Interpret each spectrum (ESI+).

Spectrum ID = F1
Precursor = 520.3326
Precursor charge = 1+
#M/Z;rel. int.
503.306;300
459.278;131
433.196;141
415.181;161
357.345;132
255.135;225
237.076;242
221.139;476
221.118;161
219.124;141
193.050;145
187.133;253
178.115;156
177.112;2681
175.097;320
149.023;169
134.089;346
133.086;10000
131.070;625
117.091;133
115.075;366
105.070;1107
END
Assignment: undecaethylene glycol, OCCOCCOCCOCCOCCOCCOCCOCCOCCOCCOCCO or a close isomer (C22H46O12, [M+NH4]+). Likely class: Organooxygen compounds. Observed at 41 s.
Annotated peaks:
  221.139 = C10H21O5+
  177.112 = C8H17O4+
  105.070 = C8H9+
Structure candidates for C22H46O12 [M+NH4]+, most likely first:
  undecaethylene glycol, OCCOCCOCCOCCOCCOCCOCCOCCOCCOCCOCCO 42%
  none of these 58%

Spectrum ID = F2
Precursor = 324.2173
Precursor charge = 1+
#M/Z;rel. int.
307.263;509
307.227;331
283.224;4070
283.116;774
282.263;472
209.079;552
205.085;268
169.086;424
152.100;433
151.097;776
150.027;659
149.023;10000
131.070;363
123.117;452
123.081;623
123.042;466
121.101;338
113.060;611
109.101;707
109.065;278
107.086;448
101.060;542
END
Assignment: Ion formula C18H30NO4+; adduct and structure open. Likely class: Benzene and substituted derivatives. Observed at 459 s.
Annotated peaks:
  151.097 = C6H15O4+
  149.023 = C8H5O3+
  123.117 = C9H15+
  113.060 = C6H9O2+
  109.101 = C8H13+
  107.086 = C8H11+
  101.060 = C5H9O2+

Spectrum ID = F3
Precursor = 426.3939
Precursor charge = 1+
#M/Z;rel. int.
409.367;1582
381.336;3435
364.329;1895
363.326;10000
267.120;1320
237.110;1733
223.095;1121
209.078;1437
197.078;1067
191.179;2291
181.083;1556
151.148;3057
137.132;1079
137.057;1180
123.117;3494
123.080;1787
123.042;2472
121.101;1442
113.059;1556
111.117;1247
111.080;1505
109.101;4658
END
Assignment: Ion formula C26H52NO3+; adduct and structure open. Observed at 498 s.
Annotated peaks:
  409.367 = C26H49O3+ (loss of NH3)
  381.336 = C24H45O3+ (loss of C2H7N)
  363.326 = C24H43O2+ (loss of C2H9NO)
  191.179 = C14H23+
  151.148 = C11H19+
  137.132 = C10H17+
  123.117 = C9H15+
  113.059 = C6H9O2+
  111.117 = C8H15+
  111.080 = C7H11O+
  109.101 = C8H13+

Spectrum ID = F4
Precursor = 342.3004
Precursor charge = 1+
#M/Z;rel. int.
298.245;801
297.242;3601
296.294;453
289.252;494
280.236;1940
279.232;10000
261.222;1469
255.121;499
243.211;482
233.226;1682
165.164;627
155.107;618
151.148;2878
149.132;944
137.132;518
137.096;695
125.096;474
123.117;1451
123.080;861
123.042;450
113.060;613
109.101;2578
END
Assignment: Likely formula C20H36O3 ([M+NH4]+, ion C20H40NO3+). Observed at 436 s.
Annotated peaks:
  297.242 = C18H33O3+ (loss of C2H7N)
  296.294 = C19H38NO+ (loss of CH2O2)
  289.252 = C20H33O+ (loss of 2 H2O + NH3)
  279.232 = C18H31O2+ (loss of C2H9NO)
  261.222 = C18H29O+ (loss of C2H11NO2)
  243.211 = C18H27+ (loss of C2H13NO3)
  233.226 = C17H29+
  165.164 = C12H21+
  155.107 = C9H15O2+
  151.148 = C11H19+
  149.132 = C11H17+
  137.132 = C10H17+
  137.096 = C9H13O+
  125.096 = C8H13O+
  123.117 = C9H15+
  113.060 = C6H9O2+
  109.101 = C8H13+

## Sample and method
MS platform: Q Exactive
Method: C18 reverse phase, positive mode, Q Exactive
Run type: blank
Study: Populus trees 153 microbial isolates
Keywords: Populus tree, Plant-microbiome
MassIVE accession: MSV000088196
